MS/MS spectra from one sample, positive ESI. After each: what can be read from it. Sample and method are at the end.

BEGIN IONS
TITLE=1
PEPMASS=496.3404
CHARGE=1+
86.0968 5 C5H12N+
104.1071 25 C5H14NO+
105.1101 1
124.9997 8 C2H6O4P+
155.0100 1
166.0625 2
184.0729 100 C5H15NO4P+
185.0760 6
258.1101 2
313.2737 4 C19H37O3+
478.3292 4
479.3333 1
496.3394 13 precursor
END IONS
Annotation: lysophosphatidylcholine; LPC 16:0; C24H50NO7P; [M+H]+. Observed at 6.6 min.

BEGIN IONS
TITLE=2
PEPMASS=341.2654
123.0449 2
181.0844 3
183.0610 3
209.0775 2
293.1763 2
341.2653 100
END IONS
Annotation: Unknown. Observed at 7.4 min.

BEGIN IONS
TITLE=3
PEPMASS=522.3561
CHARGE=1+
86.0968 5 C5H12N+
104.1069 24 C5H14NO+
105.1101 1
124.9997 7 C2H6O4P+
166.0624 2
184.0730 100 C5H15NO4P+
185.0763 6
258.1098 3
339.2894 3
504.3452 5 C26H51NO6P+ (H2O lost)
505.3465 1
522.3555 14 precursor
END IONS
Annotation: [M+H]+ of LPC 18:1, C26H52NO7P (rule-based lipid annotation). Observed at 6.8 min.

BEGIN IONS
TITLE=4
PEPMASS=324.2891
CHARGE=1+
67.0550 3
79.0550 2
81.0704 6 C6H9+
83.0844 2
85.1015 2
91.0548 2
93.0702 2
95.0850 8 C7H11+
105.0695 1
107.0860 3
109.1014 3
121.1019 2
123.1177 2
133.1003 2
184.2053 11 C12H26N+
186.2210 100 C12H28N+
187.2242 7
306.2768 4 C20H36NO+ (H2O lost)
END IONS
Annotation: Ion formula C20H38NO2+; adduct and structure open. Observed at 7.2 min.

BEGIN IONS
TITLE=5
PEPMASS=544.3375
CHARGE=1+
86.0965 5 C5H12N+
104.1071 37 C5H14NO+
123.0428 3
146.9811 21 C2H5NaO4P+
181.0845 2
193.0848 2
209.0796 3
251.1249 4
317.2077 3
323.1830 2
339.2900 15 C21H39O3+
340.2933 8
343.2203 2
441.2393 3
485.2650 100 C23H43NaO7P+ (C3H9N lost)
486.2668 24
487.2703 5
544.3372 21 precursor
END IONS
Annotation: C26H52NO7P, [M+Na]+: LPC 18:1 or an isomer (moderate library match). (lysophosphatidylcholine). Observed at 6.8 min.

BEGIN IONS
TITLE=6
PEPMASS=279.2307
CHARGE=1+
67.0545 26 C5H7+
79.0560 7
81.0698 56 C6H9+
83.0872 8
91.0537 12 C7H7+
93.0689 18 C7H9+
95.0854 100 C7H11+
105.0693 14 C8H9+
107.0849 14 C8H11+
109.1005 45 C8H13+
119.0850 11 C9H11+
121.1005 19 C9H13+
123.1141 6
131.0856 8 C10H11+
135.1160 18 C10H15+
137.1306 11
147.1132 6
161.1319 6 C12H17+
END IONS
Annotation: Ion formula C18H31O2+; adduct and structure open. Class: Fatty Acyls. Observed at 7.7 min.

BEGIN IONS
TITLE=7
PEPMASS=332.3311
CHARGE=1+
91.0543 75 C7H7+
92.0578 7
240.2677 100 C16H34N+ (C7H8 lost)
241.2714 12
242.2735 1
332.3307 83 precursor
END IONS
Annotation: [M]+ of C23H42N: Benzyl-dimethyl-tetradecylammonium, CCCCCCCCCCCCCC[N+](C)(C)Cc1ccccc1, or an isomer much like it. Class: Benzene and substituted derivatives. Observed at 6.9 min.
Ranked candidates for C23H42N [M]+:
97% Benzyl-dimethyl-tetradecylammonium, CCCCCCCCCCCCCC[N+](C)(C)Cc1ccccc1
3% other

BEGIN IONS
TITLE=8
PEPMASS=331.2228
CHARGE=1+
121.1025 7
123.0408 9 C5H8NaO2+
123.0803 13 C8H11O+
133.1020 5 C10H13+
138.0640 4
140.9913 5
181.0843 6
183.0627 5
255.1151 4
296.0761 4
314.0859 5
329.1893 7
331.2226 100 precursor
END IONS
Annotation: Ion formula C19H32NaO3+; adduct and structure open. This ion alone may not settle the call. Observed at 7.6 min.

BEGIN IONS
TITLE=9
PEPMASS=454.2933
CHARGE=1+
81.0706 2
85.1011 2
95.0853 3
98.9840 6 H4O4P+
107.0853 2
109.1026 3
123.0399 2
149.0968 2
155.0103 16 C3H8O5P+
161.1317 2
173.0210 2
185.1331 2
239.2367 3
282.2787 17 C18H36NO+
283.2829 3
313.2741 100 C19H37O3+
314.2763 21
315.2823 3
END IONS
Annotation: Lipid: LPE 16:0 (C21H44NO7P, [M+H]+). The spectrum gives chain length, not branching or attachment site. Observed at 6.5 min.

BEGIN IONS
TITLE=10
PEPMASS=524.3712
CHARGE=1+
86.0966 4 C5H12N+
104.1070 26 C5H14NO+
123.0418 2
124.9980 7
166.0613 2
184.0725 100 C5H15NO4P+
185.0748 6
209.0771 2
258.1090 4
279.1172 1
341.3026 4
342.3074 1
353.3043 2
447.2820 1
455.3321 3
506.3588 6 C26H53NO6P+ (H2O lost)
507.3632 1
524.3682 19 precursor
END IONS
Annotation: Fragments are those of a lysophosphatidylcholine. Mass fits LPC 18:0, C26H54NO7P, as [M+H]+. Observed at 7.3 min.

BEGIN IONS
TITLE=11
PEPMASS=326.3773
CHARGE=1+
85.1000 1
95.0860 1
184.2056 2 C12H26N+
186.2206 25 C12H28N+
187.2250 3
326.3773 100 precursor
END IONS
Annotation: [M]+ of C22H48N: Didecyl-dimethylammonium, CCCCCCCCCC[N+](C)(C)CCCCCCCCCC, or an isomer much like it. Class: Organonitrogen compounds. Observed at 7.3 min.
Ranked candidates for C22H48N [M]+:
96% Didecyl-dimethylammonium, CCCCCCCCCC[N+](C)(C)CCCCCCCCCC
4% other

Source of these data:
Species: Mus musculus
Mass spectrometer: maXis
Preparation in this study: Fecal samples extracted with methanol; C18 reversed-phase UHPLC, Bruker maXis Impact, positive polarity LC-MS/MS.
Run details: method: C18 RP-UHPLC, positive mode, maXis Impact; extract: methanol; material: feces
Title: SEED Mouse Fecal
Tags: mouse, fecal, SEED
Repository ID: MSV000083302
